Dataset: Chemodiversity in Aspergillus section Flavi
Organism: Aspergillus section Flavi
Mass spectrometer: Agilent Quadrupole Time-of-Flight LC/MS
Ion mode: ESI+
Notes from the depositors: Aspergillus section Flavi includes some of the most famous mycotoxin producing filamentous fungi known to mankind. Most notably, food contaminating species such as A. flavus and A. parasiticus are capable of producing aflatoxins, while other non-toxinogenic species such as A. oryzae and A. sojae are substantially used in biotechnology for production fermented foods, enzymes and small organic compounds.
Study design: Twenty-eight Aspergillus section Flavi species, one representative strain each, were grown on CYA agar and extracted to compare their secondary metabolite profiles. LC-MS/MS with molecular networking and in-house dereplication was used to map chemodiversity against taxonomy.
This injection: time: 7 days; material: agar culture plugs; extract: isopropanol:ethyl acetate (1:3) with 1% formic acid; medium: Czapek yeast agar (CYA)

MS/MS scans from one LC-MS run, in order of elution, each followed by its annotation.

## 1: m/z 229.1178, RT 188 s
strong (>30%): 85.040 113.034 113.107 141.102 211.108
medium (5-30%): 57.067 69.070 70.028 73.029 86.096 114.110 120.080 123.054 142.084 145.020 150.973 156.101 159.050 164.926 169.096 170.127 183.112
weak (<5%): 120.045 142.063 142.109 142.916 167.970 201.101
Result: Likely formula C10H16N2O4 ([M+H]+, ion C10H17N2O4+). Likely class: Carboxylic acids and derivatives. (p = 0.92).
Peaks: 69.070 C5H9+; 70.028 C3H4NO+; 85.040 C3H5N2O+; 86.096 C5H12N+; 113.034 C4H5N2O2+; 113.107 C6H13N2+; 120.080 C8H10N+; 123.054 C6H7N2O+; 141.102 C7H13N2O+ (C3H4O3 lost); 156.101 C8H14NO2+ (C2H3NO2 lost); 169.096 C8H13N2O2+ (C2H4O2 lost); 183.112 C9H15N2O2+ (CH2O2 lost); 211.108 C10H15N2O3+ (H2O lost)
Ranked candidates for C10H16N2O4 [M+H]+: 2-(5-butan-2-yl-3,6-dioxopiperazin-2-yl)acetic acid, CCC(C)C1NC(=O)C(CC(=O)O)NC1=O (in silico): 0.10; CC(C)CC1NC(=O)C(CC(=O)O)NC1=O: 0.09; other: 0.81

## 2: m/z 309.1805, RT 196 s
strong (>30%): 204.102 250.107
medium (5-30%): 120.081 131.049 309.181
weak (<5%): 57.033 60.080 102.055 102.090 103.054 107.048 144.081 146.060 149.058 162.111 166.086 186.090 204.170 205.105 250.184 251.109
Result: Likely formula C16H25N2O4 ([M]+, ion C16H25N2O4+). (p = 0.96).
Peaks: 103.054 C8H7+; 120.081 C8H10N+; 131.049 C9H7O+; 149.058 C9H9O2+; 204.102 C12H14NO2+; 250.107 C13H16NO4+ (C3H9N lost); 309.181 C16H25N2O4+ precursor
Ranked candidates for C16H25N2O4 [M]+: C[N+](C)(C)CC(O)CC(=O)NC(Cc1ccccc1)C(=O)O (in silico): 0.21; other: 0.79

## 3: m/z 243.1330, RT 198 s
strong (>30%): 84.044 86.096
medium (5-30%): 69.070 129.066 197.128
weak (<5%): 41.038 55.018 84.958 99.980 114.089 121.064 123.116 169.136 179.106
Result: Ion formula C11H19N2O4+; adduct and structure open. Likely class: Carboxylic acids and derivatives. (p = 1.00).
Peaks: 41.038 C3H5+; 69.070 C5H9+; 84.044 C4H6NO+; 86.096 C5H12N+; 129.066 C5H9N2O2+; 197.128 C10H17N2O2+ (CH2O2 lost)

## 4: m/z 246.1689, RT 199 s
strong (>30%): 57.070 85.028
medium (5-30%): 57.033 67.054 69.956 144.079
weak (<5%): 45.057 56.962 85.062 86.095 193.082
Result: Ion formula C12H24NO4+; adduct and structure open. Likely class: Fatty Acyls. (p = 1.00).
Peaks: 57.033 C3H5O+; 57.070 C4H9+; 67.054 C5H7+; 85.028 C4H5O2+; 86.095 C5H12N+

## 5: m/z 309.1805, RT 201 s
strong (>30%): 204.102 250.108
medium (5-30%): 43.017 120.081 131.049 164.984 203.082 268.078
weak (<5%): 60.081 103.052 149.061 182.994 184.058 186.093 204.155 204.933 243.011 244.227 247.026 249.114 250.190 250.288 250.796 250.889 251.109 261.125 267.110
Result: Likely formula C16H25N2O4 ([M]+, ion C16H25N2O4+). (p = 0.95).
Peaks: 120.081 C8H10N+; 131.049 C9H7O+; 204.102 C12H14NO2+; 250.108 C13H16NO4+ (C3H9N lost)
Ranked candidates for C16H25N2O4 [M]+: C[N+](C)(C)CC(O)CC(=O)NC(Cc1ccccc1)C(=O)O (in silico): 0.21; other: 0.79

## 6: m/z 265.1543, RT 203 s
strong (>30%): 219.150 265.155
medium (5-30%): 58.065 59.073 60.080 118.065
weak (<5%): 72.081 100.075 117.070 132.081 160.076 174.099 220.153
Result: Ion formula probably C14H21N2O3+. Likely class: Carboxylic acids and derivatives. (p = 0.89).
Peaks: 58.065 C3H8N+; 60.080 C3H10N+; 118.065 C8H8N+; 132.081 C9H10N+; 219.150 C13H19N2O+ (CH2O2 lost); 265.155 C14H21N2O3+ precursor
Ranked candidates for C14H21N2O3 [M]+: C[N+](C)(C)CC(=O)NC(Cc1ccccc1)C(=O)O (in silico): 0.22; other: 0.78

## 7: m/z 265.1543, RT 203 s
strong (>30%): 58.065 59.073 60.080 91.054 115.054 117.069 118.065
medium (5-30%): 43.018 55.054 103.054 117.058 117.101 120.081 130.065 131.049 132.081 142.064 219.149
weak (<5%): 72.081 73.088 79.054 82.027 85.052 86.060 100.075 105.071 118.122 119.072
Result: Ion formula C14H21N2O3+; adduct and structure open. (p = 0.95).
Peaks: 43.018 C2H3O+; 55.054 C4H7+; 58.065 C3H8N+; 60.080 C3H10N+; 72.081 C4H10N+; 79.054 C6H7+; 91.054 C7H7+; 100.075 C5H10NO+; 103.054 C8H7+; 105.071 C8H9+; 115.054 C9H7+; 117.058 C8H7N+•; 117.069 C9H9+; 118.065 C8H8N+; 120.081 C8H10N+; 130.065 C9H8N+; 131.049 C9H7O+; 132.081 C9H10N+; 142.064 C10H8N+; 219.149 C13H19N2O+ (CH2O2 lost)

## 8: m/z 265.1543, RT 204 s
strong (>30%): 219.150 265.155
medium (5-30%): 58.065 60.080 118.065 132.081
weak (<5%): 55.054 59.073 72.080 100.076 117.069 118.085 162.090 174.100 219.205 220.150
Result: Ion formula probably C14H21N2O3+. (p = 0.89).
Peaks: 58.065 C3H8N+; 60.080 C3H10N+; 117.069 C9H9+; 118.065 C8H8N+; 132.081 C9H10N+; 219.150 C13H19N2O+ (CH2O2 lost); 265.155 C14H21N2O3+ precursor
Ranked candidates for C14H21N2O3 [M]+: C[N+](C)(C)CC(=O)NC(Cc1ccccc1)C(=O)O (in silico): 0.22; other: 0.78

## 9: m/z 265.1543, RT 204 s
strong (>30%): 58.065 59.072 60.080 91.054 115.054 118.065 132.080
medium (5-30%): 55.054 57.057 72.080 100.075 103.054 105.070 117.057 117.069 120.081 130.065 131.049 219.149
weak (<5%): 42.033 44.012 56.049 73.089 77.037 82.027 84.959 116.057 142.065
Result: Ion formula C14H21N2O3+; adduct and structure open. (p = 0.95).
Peaks: 55.054 C4H7+; 58.065 C3H8N+; 60.080 C3H10N+; 72.080 C4H10N+; 91.054 C7H7+; 100.075 C5H10NO+; 103.054 C8H7+; 105.070 C8H9+; 115.054 C9H7+; 117.069 C9H9+; 118.065 C8H8N+; 120.081 C8H10N+; 130.065 C9H8N+; 131.049 C9H7O+; 132.080 C9H10N+; 142.065 C10H8N+; 219.149 C13H19N2O+ (CH2O2 lost)
Ranked candidates for C14H21N2O3 [M]+: C[N+](C)(C)CC(=O)NC(Cc1ccccc1)C(=O)O (in silico): 0.22; other: 0.78

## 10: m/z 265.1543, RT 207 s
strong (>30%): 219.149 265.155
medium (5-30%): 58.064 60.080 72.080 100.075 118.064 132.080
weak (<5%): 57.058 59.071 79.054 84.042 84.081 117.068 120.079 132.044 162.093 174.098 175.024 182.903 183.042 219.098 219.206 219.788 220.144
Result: Ion formula probably C14H21N2O3+. Likely class: Carboxylic acids and derivatives. (p = 0.89).
Peaks: 58.064 C3H8N+; 60.080 C3H10N+; 72.080 C4H10N+; 100.075 C5H10NO+; 118.064 C8H8N+; 132.080 C9H10N+; 219.149 C13H19N2O+ (CH2O2 lost); 265.155 C14H21N2O3+ precursor
Ranked candidates for C14H21N2O3 [M]+: C[N+](C)(C)CC(=O)NC(Cc1ccccc1)C(=O)O (in silico): 0.22; other: 0.78

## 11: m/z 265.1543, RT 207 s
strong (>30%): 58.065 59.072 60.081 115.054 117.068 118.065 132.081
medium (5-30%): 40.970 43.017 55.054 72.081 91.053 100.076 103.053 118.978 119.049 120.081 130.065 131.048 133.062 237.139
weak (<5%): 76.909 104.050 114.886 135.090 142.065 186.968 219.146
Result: Ion formula C14H21N2O3+; adduct and structure open. (p = 0.95).
Peaks: 43.017 C2H3O+; 55.054 C4H7+; 58.065 C3H8N+; 60.081 C3H10N+; 72.081 C4H10N+; 91.053 C7H7+; 100.076 C5H10NO+; 103.053 C8H7+; 115.054 C9H7+; 118.065 C8H8N+; 119.049 C8H7O+; 120.081 C8H10N+; 130.065 C9H8N+; 131.048 C9H7O+; 132.081 C9H10N+; 142.065 C10H8N+
Ranked candidates for C14H21N2O3 [M]+: C[N+](C)(C)CC(=O)NC(Cc1ccccc1)C(=O)O (in silico): 0.22; other: 0.78

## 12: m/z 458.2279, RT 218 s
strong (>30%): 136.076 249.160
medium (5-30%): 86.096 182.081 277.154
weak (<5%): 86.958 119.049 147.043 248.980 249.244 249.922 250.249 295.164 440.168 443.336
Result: Likely formula C24H31N3O6 ([M+H]+, ion C24H32N3O6+). Likely class: Polypeptides. (p = 0.97).
Peaks: 86.096 C5H12N+; 136.076 C8H10NO+; 147.043 C9H7O2+; 182.081 C9H12NO3+; 249.160 C14H21N2O2+; 277.154 C15H21N2O3+
Ranked candidates for C24H31N3O6 [M+H]+: Tyr-Leu-Tyr, CC(C)CC(NC(=O)C(N)Cc1ccc(O)cc1)C(=O)NC(Cc1ccc(O)cc1)C(=O)O: 0.45; other: 0.55

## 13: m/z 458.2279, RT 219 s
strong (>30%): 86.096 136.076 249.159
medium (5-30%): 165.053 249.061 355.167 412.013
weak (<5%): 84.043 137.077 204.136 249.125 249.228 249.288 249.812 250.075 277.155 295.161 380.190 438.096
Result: Likely formula C24H31N3O6 ([M+H]+, ion C24H32N3O6+). Likely class: Polypeptides. (p = 0.96).
Peaks: 86.096 C5H12N+; 136.076 C8H10NO+; 165.053 C9H9O3+; 249.159 C14H21N2O2+
Ranked candidates for C24H31N3O6 [M+H]+: Tyr-Leu-Tyr, CC(C)CC(NC(=O)C(N)Cc1ccc(O)cc1)C(=O)NC(Cc1ccc(O)cc1)C(=O)O: 0.45; other: 0.55

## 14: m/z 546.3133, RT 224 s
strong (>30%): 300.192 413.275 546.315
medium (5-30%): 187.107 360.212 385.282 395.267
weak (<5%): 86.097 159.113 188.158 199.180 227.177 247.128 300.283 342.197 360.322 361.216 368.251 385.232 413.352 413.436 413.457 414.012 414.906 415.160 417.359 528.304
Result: Likely formula C24H43N5O9 ([M+H]+, ion C24H44N5O9+). (p = 0.97).
Peaks: 159.113 C7H15N2O2+; 187.107 C8H15N2O3+; 199.180 C11H23N2O+; 247.128 C10H19N2O5+; 300.192 C14H26N3O4+; 360.212 C16H30N3O6+; 413.275 C20H37N4O5+; 546.315 C24H44N5O9+ precursor

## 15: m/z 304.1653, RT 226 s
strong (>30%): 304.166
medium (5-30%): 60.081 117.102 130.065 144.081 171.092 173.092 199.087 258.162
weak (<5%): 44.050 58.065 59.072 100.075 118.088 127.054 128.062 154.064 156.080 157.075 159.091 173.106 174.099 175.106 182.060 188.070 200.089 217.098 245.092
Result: Ion formula C16H22N3O3+; adduct and structure open. Likely class: Carboxylic acids and derivatives. (p = 0.99).
Peaks: 58.065 C3H8N+; 60.081 C3H10N+; 100.075 C5H10NO+; 117.102 C5H13N2O+; 130.065 C9H8N+; 144.081 C10H10N+; 154.064 C11H8N+; 156.080 C11H10N+; 157.075 C10H9N2+; 173.092 C7H13N2O3+; 173.106 C11H13N2+; 175.106 C7H15N2O3+; 199.087 C12H11N2O+; 304.166 C16H22N3O3+ precursor
Ranked candidates for C16H22N3O3 [M]+: C[N+](C)(C)CC(=O)NC(Cc1c[nH]c2ccccc12)C(=O)O (in silico): 0.22; other: 0.78

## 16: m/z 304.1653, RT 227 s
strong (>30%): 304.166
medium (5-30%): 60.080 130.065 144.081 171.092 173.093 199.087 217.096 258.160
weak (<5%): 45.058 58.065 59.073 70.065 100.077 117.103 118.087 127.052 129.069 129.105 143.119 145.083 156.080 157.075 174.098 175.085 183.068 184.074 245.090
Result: Ion formula C16H22N3O3+; adduct and structure open. (p = 0.99).
Peaks: 58.065 C3H8N+; 60.080 C3H10N+; 130.065 C9H8N+; 144.081 C10H10N+; 156.080 C11H10N+; 157.075 C10H9N2+; 171.092 C11H11N2+; 199.087 C12H11N2O+; 217.096 C12H13N2O2+ (C4H9NO lost); 258.160 C15H20N3O+ (CH2O2 lost); 304.166 C16H22N3O3+ precursor

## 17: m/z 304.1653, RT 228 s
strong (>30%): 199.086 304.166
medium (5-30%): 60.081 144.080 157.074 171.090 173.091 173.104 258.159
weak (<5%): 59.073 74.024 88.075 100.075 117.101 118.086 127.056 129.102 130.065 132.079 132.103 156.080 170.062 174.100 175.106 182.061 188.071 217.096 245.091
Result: Ion formula C16H22N3O3+; adduct and structure open. Likely class: Carboxylic acids and derivatives. (p = 0.99).
Peaks: 60.081 C3H10N+; 74.024 C2H4NO2+; 100.075 C5H10NO+; 117.101 C5H13N2O+; 118.086 C5H12NO2+; 129.102 C6H13N2O+; 130.065 C9H8N+; 144.080 C10H10N+; 156.080 C11H10N+; 171.090 C11H11N2+; 173.091 C7H13N2O3+; 175.106 C7H15N2O3+; 199.086 C12H11N2O+; 217.096 C12H13N2O2+ (C4H9NO lost); 245.091 C13H13N2O3+ (C3H9N lost); 258.159 C15H20N3O+ (CH2O2 lost); 304.166 C16H22N3O3+ precursor
Ranked candidates for C16H22N3O3 [M]+: C[N+](C)(C)CC(=O)NC(Cc1c[nH]c2ccccc12)C(=O)O (in silico): 0.22; other: 0.78

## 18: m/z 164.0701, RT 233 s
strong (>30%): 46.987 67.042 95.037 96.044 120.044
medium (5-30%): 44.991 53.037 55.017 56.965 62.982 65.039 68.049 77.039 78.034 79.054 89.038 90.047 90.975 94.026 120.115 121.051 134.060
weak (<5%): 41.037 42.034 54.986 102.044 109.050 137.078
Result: Likely formula C9H9NO2 ([M+H]+, ion C9H10NO2+). (p = 0.93).
Peaks: 42.034 C2H4N+; 55.017 C3H3O+; 65.039 C5H5+ (C4H5NO2 lost); 68.049 C4H6N+ (C5H4O2 lost); 77.039 C6H5+ (C3H5NO2 lost); 78.034 C5H4N+ (C4H6O2 lost); 79.054 C6H7+ (C3H3NO2 lost); 89.038 C7H5+ (C2H5NO2 lost); 95.037 C5H5NO+•; 96.044 C5H6NO+ (C4H4O lost); 120.044 C7H6NO+ (C2H4O lost); 121.051 C7H7NO+•; 134.060 C8H8NO+ (CH2O lost)
Ranked candidates for C9H9NO2 [M+H]+: Gentianidine, Cc1cc2c(cn1)C(=O)OCC2: 0.25; N-methyldopaminechrome, CN1CCC2=CC(=O)C(=O)C=C21: 0.09; 3-prop-2-enoxypyridine-2-carbaldehyde, C=CCOc1cccnc1C=O: 0.09; other: 0.57

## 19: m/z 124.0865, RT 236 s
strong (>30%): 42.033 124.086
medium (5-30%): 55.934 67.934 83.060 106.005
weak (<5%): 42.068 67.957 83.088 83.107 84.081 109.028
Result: Ion formula C6H10N3+; adduct and structure open. (p = 0.98).
Peaks: 42.033 C2H4N+ (C4H6N2 lost); 83.060 C4H7N2+ (C2H3N lost); 84.081 C5H10N+ (CN2 lost); 124.086 C6H10N3+ precursor

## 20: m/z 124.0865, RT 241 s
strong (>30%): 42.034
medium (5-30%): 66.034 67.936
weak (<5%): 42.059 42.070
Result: Likely formula C6H9N3 ([M+H]+, ion C6H10N3+). (p = 0.98).
Peaks: 42.034 C2H4N+ (C4H6N2 lost); 66.034 C4H4N+ (C2H6N2 lost)
Ranked candidates for C6H9N3 [M+H]+: 2,4,6-trimethyl-1,3,5-triazine, Cc1nc(C)nc(C)n1: 0.18; 2-amino-4,6-dimethylpyrimidine, Cc1cc(C)nc(N)n1: 0.05; Cyanomethine, Cc1cc(N)nc(C)n1: 0.04; other: 0.73

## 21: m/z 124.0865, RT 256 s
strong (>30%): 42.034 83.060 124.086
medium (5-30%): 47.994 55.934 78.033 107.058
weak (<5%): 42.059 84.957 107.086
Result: Ion formula C6H10N3+; adduct and structure open. (p = 1.00).
Peaks: 42.034 C2H4N+ (C4H6N2 lost); 78.033 C5H4N+ (CH6N2 lost); 83.060 C4H7N2+ (C2H3N lost); 124.086 C6H10N3+ precursor

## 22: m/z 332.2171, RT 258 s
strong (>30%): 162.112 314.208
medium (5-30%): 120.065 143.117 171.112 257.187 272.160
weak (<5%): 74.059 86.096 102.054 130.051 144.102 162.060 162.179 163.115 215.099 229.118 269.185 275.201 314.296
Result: Likely formula C15H29N3O5 ([M+H]+, ion C15H30N3O5+). Likely class: Carboxylic acids and derivatives. (p = 0.99).
Peaks: 120.065 C4H10NO3+; 143.117 C7H15N2O+; 162.112 C7H16NO3+; 171.112 C8H15N2O2+; 272.160 C12H22N3O4+ (C3H8O lost); 314.208 C15H28N3O4+ (H2O lost)
